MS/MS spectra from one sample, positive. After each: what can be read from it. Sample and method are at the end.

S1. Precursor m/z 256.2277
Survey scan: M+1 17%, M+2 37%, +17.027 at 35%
67.054=40% <C5H7+>, 69.070=71% <C5H9+>, 81.070=65% <C6H9+>, 83.086=58% <C6H11+>, 95.086=100% <C7H11+>, 97.101=83% <C7H13+>, 109.102=51% <C8H13+>, 111.117=44% <C8H15+>, 121.101=40% <C9H13+>, 123.117=29% <C9H15+>, 133.101=27% <C10H13+>, 203.180=64% <C15H23+ (2 H2O + NH3 lost)>, 221.191=50% <C15H25O+ (H2O + NH3 lost)>, 256.228=55% <precursor>
ID: Ion formula C15H30NO2+; adduct and structure open. Estimated probability 1.00. Elutes at 1.1 min. Collision energy 30.

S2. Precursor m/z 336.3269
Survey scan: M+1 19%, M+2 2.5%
55.054=21% <C4H7+>, 57.070=22% <C4H9+>, 67.054=35% <C5H7+>, 69.070=54% <C5H9+>, 81.070=63% <C6H9+>, 83.086=60% <C6H11+>, 95.086=73% <C7H11+>, 97.101=45% <C7H13+>, 109.101=52% <C8H13+>, 121.101=26% <C9H13+>, 123.117=29% <C9H15+>, 301.290=48% <C22H37+ (H2O + NH3 lost)>, 319.300=100% <C22H39O+ (NH3 lost)>, 336.327=81% <precursor>
ID: Ion formula C22H42NO+; adduct and structure open. Estimated probability 0.99. Elutes at 1.1 min. Collision energy 30.

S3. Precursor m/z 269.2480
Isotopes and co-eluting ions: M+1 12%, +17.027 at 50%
69.070=75% <C5H9+>, 81.070=26% <C6H9+>, 83.086=40% <C6H11+>, 95.086=43% <C7H11+>, 109.101=100% <C8H13+>, 111.117=28% <C8H15+>, 123.117=75% <C9H15+>, 127.112=28% <C8H15O+>, 137.133=44% <C10H17+>, 149.133=27%, 163.149=26%, 191.180=30% <C14H23+ (C3H10O2 lost)>, 233.227=27% <C17H29+ (2 H2O lost)>, 269.248=43% <precursor>
ID: C17H33O2+; most likely C17H32O2 as [M+H]+. No structure assigned. Estimated probability 0.86. Elutes at 1.0 min. Collision energy 30.
Ranked candidates for C17H32O2 [M+H]+: CC(O)CC1C(C)(O)CCC2C(C)(C)CCCC21C (0.16) | something else (0.84)

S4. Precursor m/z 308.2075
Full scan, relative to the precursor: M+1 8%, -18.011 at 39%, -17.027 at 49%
55.055=16% <C4H7+>, 63.008=13% <CH3O3+>, 73.065=51% <C4H9O+>, 81.070=10% <C6H9+>, 95.086=9% <C7H11+>, 109.101=10% <C8H13+>, 117.055=100% <C5H9O3+>, 135.118=8% <C10H15+>, 149.133=14% <C11H17+>, 179.054=53%, 245.228=13%, 255.210=9%, 273.221=13%, 291.233=9%
ID: C14H30NO6+; most likely C14H26O6 as [M+NH4]+. No structure assigned. Estimated probability 0.95. Elutes at 1.0 min. Collision energy 30.
Ranked candidates for C14H26O6 [M+NH4]+: CC(OC(=O)OC(C)(C)C)C(C)OC(=O)OC(C)(C)C (0.11) | CC(C)(C)OC(=O)OCCCCOC(=O)OC(C)(C)C (in silico) (0.08) | butan-2-yl 3-butan-2-yloxycarbonyloxybutan-2-yl carbonate, CCC(C)OC(=O)OC(C)C(C)OC(=O)OC(C)CC (0.04) | something else (0.77)

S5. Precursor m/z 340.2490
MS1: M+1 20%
57.070=38% <C4H9+>, 69.070=40% <C5H9+>, 71.086=27% <C5H11+>, 81.070=24% <C6H9+>, 83.086=45% <C6H11+>, 88.076=18%, 95.086=86% <C7H11+>, 97.101=39% <C7H13+>, 98.105=18%, 121.101=20% <C9H13+>, 287.202=42% <C19H27O2+ (2 H2O + NH3 lost)>, 305.212=100% <C19H29O3+ (H2O + NH3 lost)>, 305.314=18%, 323.322=31%
ID: Ion formula C19H34NO4+; adduct and structure open. Estimated probability 1.00. Elutes at 1.0 min. Collision energy 30.

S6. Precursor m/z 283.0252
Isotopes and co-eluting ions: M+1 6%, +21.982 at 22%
89.060=6% <C4H9O2+>, 109.101=8%, 123.117=3%, 145.027=4% <C7H6NaO2+>, 149.133=4%, 185.058=4%, 189.164=4%, 198.909=4%, 203.068=100% <C10H12NaO3+ (SO3 lost)>, 265.217=8%
ID: Ion formula C10H12NaO6S+; adduct and structure open. Likely class: Organic sulfuric acids and derivatives. This ion alone may not settle the call. Estimated probability 0.97. Elutes at 1.0 min. Collision energy 30.

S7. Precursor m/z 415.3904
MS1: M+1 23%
81.070=9% <C6H9+>, 83.086=3%, 95.086=3%, 119.086=100% <C9H11+>, 142.159=7% <C9H20N+>, 210.186=3%, 301.289=4%, 319.301=9% <C22H39O+ (C2H12N2O2 lost)>, 336.328=23% <C22H42NO+ (C2H9NO2 lost)>
ID: C24H51N2O3+ fits the precursor and fragments; [M+H]+ of C24H50N2O3. Structure not assigned. Elutes at 1.1 min. Collision energy 30.

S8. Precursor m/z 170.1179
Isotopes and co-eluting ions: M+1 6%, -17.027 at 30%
69.070=16% <C5H9+>, 79.054=37% <C6H7+ (C3H9NO2 lost)>, 81.070=14% <C6H9+ (C3H7NO2 lost)>, 93.070=75% <C7H9+ (C2H7NO2 lost)>, 107.086=77% <C8H11+ (CH5NO2 lost)>, 109.065=16% <C7H9O+ (C2H7NO lost)>, 111.081=22% <C7H11O+ (C2H5NO lost)>, 125.096=56% <C8H13O+ (CH3NO lost)>, 135.081=100% <C9H11O+ (H2O + NH3 lost)>, 135.117=13%, 152.107=22% <C9H14NO+ (H2O lost)>, 153.091=58% <C9H13O2+ (NH3 lost)>, 153.128=12%, 170.118=55% <precursor>
ID: Ion formula C9H16NO2+; adduct and structure open. Estimated probability 1.00. Elutes at 1.1 min. Collision energy 30.

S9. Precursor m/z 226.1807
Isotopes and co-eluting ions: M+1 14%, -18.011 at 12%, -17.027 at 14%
67.054=38% <C5H7+>, 81.070=100% <C6H9+>, 83.086=25% <C6H11+>, 93.070=39% <C7H9+>, 95.086=87% <C7H11+>, 107.086=64% <C8H11+>, 121.101=27% <C9H13+>, 131.086=40% <C10H11+ (C3H13NO2 lost)>, 149.133=26% <C11H17+ (C2H7NO2 lost)>, 163.148=43% <C12H19+ (CH5NO2 lost)>, 173.133=99% <C13H17+ (2 H2O + NH3 lost)>, 191.143=32% <C13H19O+ (H2O + NH3 lost)>, 209.154=36% <C13H21O2+ (NH3 lost)>, 226.180=61% <precursor>
ID: Ion formula C13H24NO2+; adduct and structure open. Estimated probability 1.00. Elutes at 1.0 min. Collision energy 30.

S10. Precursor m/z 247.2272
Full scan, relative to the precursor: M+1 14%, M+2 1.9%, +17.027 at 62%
57.070=58% <C4H9+>, 71.086=53% <C5H11+>, 85.101=50% <C6H13+>, 89.060=100%, 99.117=3%, 107.070=78% <C4H11O3+>
ID: Ion formula C14H31O3+; adduct and structure open. Likely class: Organooxygen compounds. Estimated probability 1.00. Elutes at 1.0 min. Collision energy 30.

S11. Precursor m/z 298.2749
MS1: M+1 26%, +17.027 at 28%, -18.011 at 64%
57.070=39% <C4H9+>, 69.070=49% <C5H9+>, 71.086=27% <C5H11+>, 81.070=80% <C6H9+>, 83.086=40% <C6H11+>, 95.085=89% <C7H11+>, 97.102=95% <C7H13+>, 109.102=100% <C8H13+>, 163.840=25%, 215.187=28%, 245.228=53%, 263.237=61% <C18H31O+ (H2O + NH3 lost)>
ID: Ion formula C18H36NO2+; adduct and structure open. Estimated probability 1.00. Elutes at 1.1 min. Collision energy 30.

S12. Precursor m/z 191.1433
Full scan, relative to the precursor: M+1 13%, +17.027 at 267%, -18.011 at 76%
67.054=5% <C5H7+>, 79.054=7% <C6H7+>, 81.070=14% <C6H9+>, 91.054=7% <C7H7+>, 93.070=23% <C7H9+ (C6H10O lost)>, 95.086=11% <C7H11+ (C6H8O lost)>, 105.070=5% <C8H9+ (C5H10O lost)>, 107.086=25% <C8H11+ (C5H8O lost)>, 131.086=24% <C10H11+ (C3H8O lost)>, 145.101=7% <C11H13+ (C2H6O lost)>, 147.117=19% <C11H15+ (C2H4O lost)>, 163.148=6% <C12H19+ (CO lost)>, 173.133=84% <C13H17+ (H2O lost)>, 191.143=100% <precursor>
ID: Ion formula C13H19O+; adduct and structure open. Estimated probability 1.00. Elutes at 1.0 min. Collision energy 30.

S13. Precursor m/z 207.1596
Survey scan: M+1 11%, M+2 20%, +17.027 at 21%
59.049=10% <C3H7O+>, 73.065=100% <C4H9O+>, 131.107=4% <C7H15O2+ (C3H8O2 lost)>
ID: C10H23O4+; most likely C10H22O4 as [M+H]+. No structure assigned. Likely class: Organooxygen compounds. Estimated probability 0.99. Elutes at 1.1 min. Collision energy 30.
Ranked candidates for C10H22O4 [M+H]+: COCC(C)OCC(C)OCC(C)O (0.44) | 2-[2-(2-methoxypropoxy)propoxy]propan-1-ol, COC(C)COC(C)COC(C)CO (0.04) | something else (0.52)

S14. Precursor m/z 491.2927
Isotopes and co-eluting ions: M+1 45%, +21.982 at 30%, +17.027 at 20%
57.070=100% <C4H9+>, 121.065=3%, 149.096=35% <C10H13O+>, 205.159=9% <C14H21O+>, 267.043=31% <C12H12O5P+>, 271.110=8% <C13H20O4P+>, 323.105=41% <C16H20O5P+>, 379.168=65% <C20H28O5P+>, 435.230=78% <C24H36O5P+ (C4H8 lost)>, 491.293=30% <precursor>
ID: C28H44O5P+; most likely C28H43O5P as [M+H]+. No structure assigned. Estimated probability 0.97. Elutes at 0.9 min. Collision energy 30.

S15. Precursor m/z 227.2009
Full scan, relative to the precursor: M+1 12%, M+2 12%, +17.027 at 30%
57.034=48% <C3H5O+>, 69.070=74% <C5H9+>, 81.070=41% <C6H9+>, 85.065=49% <C5H9O+>, 95.086=100% <C7H11+>, 107.086=40% <C8H11+>, 109.101=92% <C8H13+>, 121.101=49% <C9H13+>, 123.117=45% <C9H15+>, 135.117=44%, 149.133=60% <C11H17+ (C3H10O2 lost)>, 151.148=89% <C11H19+ (C3H8O2 lost)>, 191.180=90% <C14H23+ (2 H2O lost)>, 227.200=58% <precursor>
ID: C14H27O2+; most likely C14H26O2 as [M+H]+. No structure assigned. Estimated probability 0.94. Elutes at 1.0 min. Collision energy 30.

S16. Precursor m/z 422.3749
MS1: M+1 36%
100.112=42% <C6H14N+>, 197.202=14% <C12H25N2+>, 198.186=11% <C12H24NO+>, 241.193=6%, 297.291=100% <C18H37N2O+>, 323.270=45% <C19H35N2O2+ (C6H13N lost)>, 422.375=65% <precursor>
ID: C25H48N3O2+; most likely C25H47N3O2 as [M+H]+. No structure assigned. Estimated probability 0.98. Elutes at 1.1 min. Collision energy 30.
Ranked candidates for C25H47N3O2 [M+H]+: O=C(CCCCCCCCCCCNC(=O)NC1CCCCC1)NC1CCCCC1 (in silico) (0.23) | something else (0.77)

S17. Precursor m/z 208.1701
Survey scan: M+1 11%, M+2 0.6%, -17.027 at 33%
67.054=16% <C5H7+>, 81.070=37% <C6H9+>, 93.070=21% <C7H9+>, 95.086=34% <C7H11+>, 107.086=37% <C8H11+>, 109.101=7% <C8H13+ (C5H9NO lost)>, 114.092=7% <C6H12NO+ (C7H10 lost)>, 131.086=24% <C10H11+ (C3H11NO lost)>, 147.117=13% <C11H15+ (C2H7NO lost)>, 149.133=22% <C11H17+ (C2H5NO lost)>, 163.148=14% <C12H19+ (CH3NO lost)>, 173.133=100% <C13H17+ (H2O + NH3 lost)>, 191.143=54% <C13H19O+ (NH3 lost)>, 208.170=38% <precursor>
ID: Ion formula C13H22NO+; adduct and structure open. Estimated probability 0.99. Elutes at 1.0 min. Collision energy 30.

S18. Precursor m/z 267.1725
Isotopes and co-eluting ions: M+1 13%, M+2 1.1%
98.984=100% <H4O4P+>, 116.995=3%, 155.047=12% <C4H12O4P+>, 211.110=3%
ID: Tributyl phosphate, CCCCOP(=O)(OCCCC)OCCCC; C12H27O4P, [M+H]+. No standard was run. Likely class: Organic phosphoric acids and derivatives. Estimated probability 0.92. Elutes at 1.0 min. Collision energy 30.
Ranked candidates for C12H27O4P [M+H]+: Tributyl phosphate, CCCCOP(=O)(OCCCC)OCCCC (0.92) | something else (0.08)

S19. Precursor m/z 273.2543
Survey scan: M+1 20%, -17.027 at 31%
69.070=5% <C5H9+>, 81.070=8% <C6H9+>, 83.086=11% <C6H11+>, 95.086=18% <C7H11+>, 97.101=9% <C7H13+>, 109.101=19% <C8H13+>, 111.081=4% <C7H11O+>, 133.102=5% <C10H13+>, 151.149=5%, 175.149=34%, 193.159=28%, 211.170=16%, 228.196=100% <C13H26NO2+ (C2H7N lost)>, 229.181=13%
ID: Ion formula C15H33N2O2+; adduct and structure open. This ion alone may not settle the call. Estimated probability 0.97. Elutes at 1.1 min. Collision energy 30.

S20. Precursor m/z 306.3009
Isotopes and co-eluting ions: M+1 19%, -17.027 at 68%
57.070=62% <C4H9+>, 71.086=55% <C5H11+>, 85.101=35% <C6H13+>, 89.060=46%, 95.086=4% <C7H11+>, 99.117=7% <C7H15+>, 107.070=100% <C4H11O3+>, 109.101=4% <C8H13+>, 113.060=5%, 113.132=6% <C8H17+>, 169.122=5%, 288.203=3%, 289.274=5% <C17H37O3+ (NH3 lost)>
ID: C17H40NO3+; most likely C17H36O3 as [M+NH4]+. No structure assigned. Estimated probability 0.97. Elutes at 1.0 min. Collision energy 30.
Ranked candidates for C17H36O3 [M+NH4]+: 2-(2-tridecoxyethoxy)ethanol, CCCCCCCCCCCCCOCCOCCO (0.16) | something else (0.84)

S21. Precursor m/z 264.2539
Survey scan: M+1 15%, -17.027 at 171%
57.070=23% <C4H9+>, 71.086=25% <C5H11+>, 85.101=30% <C6H13+>, 89.060=59%, 107.070=100% <C4H11O3+>, 141.164=3%, 247.227=27% <C14H31O3+ (NH3 lost)>
ID: C14H34NO3+; most likely C14H30O3 as [M+NH4]+. No structure assigned. Estimated probability 0.97. Elutes at 1.0 min. Collision energy 30.
Ranked candidates for C14H30O3 [M+NH4]+: 2-(2-decoxyethoxy)ethanol, CCCCCCCCCCOCCOCCO (0.24) | 2-[2-(8-methylnonoxy)ethoxy]ethanol, CC(C)CCCCCCCOCCOCCO (0.08) | 2-[2-(7-methylnonoxy)ethoxy]ethanol, CCC(C)CCCCCCOCCOCCO (0.04) | something else (0.64)

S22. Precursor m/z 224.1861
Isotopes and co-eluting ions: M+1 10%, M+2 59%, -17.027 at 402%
59.049=21% <C3H7O+>, 73.065=100% <C4H9O+>, 117.091=5% <C6H13O2+>, 131.107=23% <C7H15O2+ (C3H11NO2 lost)>, 155.975=14%, 177.957=4%, 200.973=14%, 207.160=11% <C10H23O4+ (NH3 lost)>
ID: C10H26NO4+; most likely C10H22O4 as [M+NH4]+. No structure assigned. Likely class: Organooxygen compounds. Estimated probability 0.98. Elutes at 1.1 min. Collision energy 30.
Ranked candidates for C10H22O4 [M+NH4]+: COCC(C)OCC(C)OCC(C)O (0.25) | something else (0.75)

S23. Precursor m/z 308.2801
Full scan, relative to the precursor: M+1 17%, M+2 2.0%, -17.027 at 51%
57.070=23% <C4H9+>, 71.086=27% <C5H11+>, 85.101=27% <C6H13+>, 89.060=100%, 107.071=6% <C4H11O3+>, 133.086=26%, 141.164=3%, 151.097=64% <C6H15O4+>, 291.254=34% <C16H35O4+ (NH3 lost)>
ID: C16H38NO4+; most likely C16H34O4 as [M+NH4]+. No structure assigned. Likely class: Organooxygen compounds. Estimated probability 0.97. Elutes at 1.1 min. Collision energy 30.
Ranked candidates for C16H34O4 [M+NH4]+: 2-[2-(2-decoxyethoxy)ethoxy]ethanol, CCCCCCCCCCOCCOCCOCCO (0.49) | 2-[2-[2-(8-methylnonoxy)ethoxy]ethoxy]ethanol, CC(C)CCCCCCCOCCOCCOCCO (0.14) | 2-[2-[2-(3-methylnonoxy)ethoxy]ethoxy]ethanol, CCCCCCC(C)CCOCCOCCOCCO (0.06) | 2-[2-[2-(7-methylnonoxy)ethoxy]ethoxy]ethanol, CCC(C)CCCCCCOCCOCCOCCO (0.04) | something else (0.27)

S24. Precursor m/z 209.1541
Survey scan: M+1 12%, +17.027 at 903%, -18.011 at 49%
67.054=42% <C5H7+>, 79.054=16% <C6H7+>, 81.070=100% <C6H9+>, 93.070=30% <C7H9+>, 95.086=91% <C7H11+>, 107.086=37% <C8H11+>, 109.101=18% <C8H13+>, 131.086=23% <C10H11+ (C3H10O2 lost)>, 149.133=23% <C11H17+ (C2H4O2 lost)>, 163.148=16% <C12H19+ (CH2O2 lost)>, 173.133=49% <C13H17+ (2 H2O lost)>, 174.136=18%, 191.143=23% <C13H19O+ (H2O lost)>, 209.154=78% <precursor>
ID: Ion formula C13H21O2+; adduct and structure open. Estimated probability 1.00. Elutes at 1.0 min. Collision energy 30.

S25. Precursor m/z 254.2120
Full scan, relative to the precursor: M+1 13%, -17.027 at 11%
67.054=41% <C5H7+>, 69.070=22% <C5H9+>, 81.070=71% <C6H9+>, 83.086=20% <C6H11+>, 93.070=22% <C7H9+>, 95.086=100% <C7H11+>, 107.086=25% <C8H11+>, 109.101=63% <C8H13+>, 121.101=54% <C9H13+>, 135.117=47% <C10H15+>, 201.164=38% <C15H21+ (2 H2O + NH3 lost)>, 219.175=22% <C15H23O+ (H2O + NH3 lost)>, 237.185=53% <C15H25O2+ (NH3 lost)>, 254.212=63% <precursor>
ID: Ion formula C15H28NO2+; adduct and structure open. Estimated probability 1.00. Elutes at 1.0 min. Collision energy 30.

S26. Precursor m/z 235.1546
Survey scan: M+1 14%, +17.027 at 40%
59.049=9% <C3H7O+>, 101.060=100% <C5H9O2+>
ID: C11H23O5+; most likely C11H22O5 as [M+H]+. No structure assigned. Estimated probability 0.97. Elutes at 1.1 min. Collision energy 30.

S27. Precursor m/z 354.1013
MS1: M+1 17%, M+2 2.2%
84.081=4%, 86.097=10% <C5H12N+>, 112.076=5% <C6H10NO+>, 123.044=4% <C7H7O2+>, 152.107=5% <C9H14NO+>, 161.060=4% <C10H9O2+>, 189.055=48% <C11H9O3+>, 274.144=100% <C16H20NO3+ (SO3 lost)>, 354.101=46% <precursor>
ID: C16H20NO6S+; most likely C16H19NO6S as [M+H]+. No structure assigned. Estimated probability 0.97. Elutes at 1.1 min. Collision energy 30.
Ranked candidates for C16H19NO6S [M+H]+: O=C(C=CC=Cc1ccc(O)c(OS(=O)(=O)O)c1)N1CCCCC1 (in silico) (0.08) | O=C(C=CC=Cc1ccc(OS(=O)(=O)O)c(O)c1)N1CCCCC1 (in silico) (0.07) | something else (0.85)

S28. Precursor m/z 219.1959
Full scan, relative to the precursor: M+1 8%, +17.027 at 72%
53.039=5% <C4H5+>, 55.055=32% <C4H7+>, 57.070=56% <C4H9+>, 73.065=4% <C4H9O+>, 83.086=14% <C6H11+>, 89.060=100%, 95.049=23%, 101.096=40% <C6H13O+>, 105.045=7%, 107.070=22% <C4H11O3+>, 141.001=34%, 145.122=10% <C8H17O2+ (C4H10O lost)>, 163.134=8% <C8H19O3+ (C4H8 lost)>
ID: Ion formula C12H27O3+; adduct and structure open. Likely class: Organooxygen compounds. Estimated probability 0.99. Elutes at 1.0 min. Collision energy 30.

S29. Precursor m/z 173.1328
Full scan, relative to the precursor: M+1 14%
79.054=2% <C6H7+ (C7H10 lost)>, 81.070=2% <C6H9+ (C7H8 lost)>, 91.054=6% <C7H7+ (C6H10 lost)>, 93.070=2% <C7H9+ (C6H8 lost)>, 95.086=1%, 105.070=4% <C8H9+ (C5H8 lost)>, 117.070=6% <C9H9+ (C4H8 lost)>, 119.086=3% <C9H11+ (C4H6 lost)>, 131.086=45% <C10H11+ (C3H6 lost)>, 145.102=9% <C11H13+ (C2H4 lost)>, 173.133=100% <precursor>
ID: Ion formula C13H17+; adduct and structure open. Estimated probability 0.99. Elutes at 1.0 min. Collision energy 30.

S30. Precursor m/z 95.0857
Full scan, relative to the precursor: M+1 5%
53.039=3%, 55.055=23% <C4H7+ (C3H4 lost)>, 65.039=3%, 67.054=76% <C5H7+ (C2H4 lost)>, 93.070=12%, 95.086=100% <precursor>
ID: Ion formula C7H11+; adduct and structure open. Estimated probability 1.00. Elutes at 1.1 min. Collision energy 30.

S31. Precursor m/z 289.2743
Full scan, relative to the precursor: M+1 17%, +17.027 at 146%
57.070=100% <C4H9+>, 71.086=89% <C5H11+>, 85.065=14% <C5H9O+>, 85.101=56% <C6H13+>, 89.060=54%, 99.117=6% <C7H15+>, 107.070=68% <C4H11O3+>, 109.101=4% <C8H13+>, 113.132=3%, 243.211=4%, 271.206=11%
ID: C17H37O3+; most likely C17H36O3 as [M+H]+. No structure assigned. Likely class: Organooxygen compounds. Estimated probability 0.99. Elutes at 1.0 min. Collision energy 30.
Ranked candidates for C17H36O3 [M+H]+: 2-(2-tridecoxyethoxy)ethanol, CCCCCCCCCCCCCOCCOCCO (0.27) | something else (0.73)

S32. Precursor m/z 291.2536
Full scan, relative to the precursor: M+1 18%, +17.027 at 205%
57.070=27% <C4H9+>, 71.086=30% <C5H11+>, 85.101=29% <C6H13+>, 89.060=100%, 107.071=7% <C4H11O3+>, 133.086=18%, 151.097=30% <C6H15O4+>
ID: Ion formula C16H35O4+; adduct and structure open. Likely class: Organooxygen compounds. Estimated probability 1.00. Elutes at 1.1 min. Collision energy 30.

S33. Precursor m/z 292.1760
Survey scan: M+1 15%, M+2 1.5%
67.054=4%, 95.086=100% <C7H11+>, 113.096=13% <C7H13O+>, 155.107=17% <C9H15O2+>, 215.128=30% <C11H19O4+ (C2H7NO2 lost)>
ID: Ion formula C13H26NO6+; adduct and structure open. Estimated probability 1.00. Elutes at 1.0 min. Collision energy 30.

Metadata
Organism: Homo sapiens
MS platform: Thermo Q Exactive Plus Orbitrap
Time: time point 7
Material: jejunum lumen supernatant
Method: HILIC, positive mode
Run details: factor: Time point 7
Study: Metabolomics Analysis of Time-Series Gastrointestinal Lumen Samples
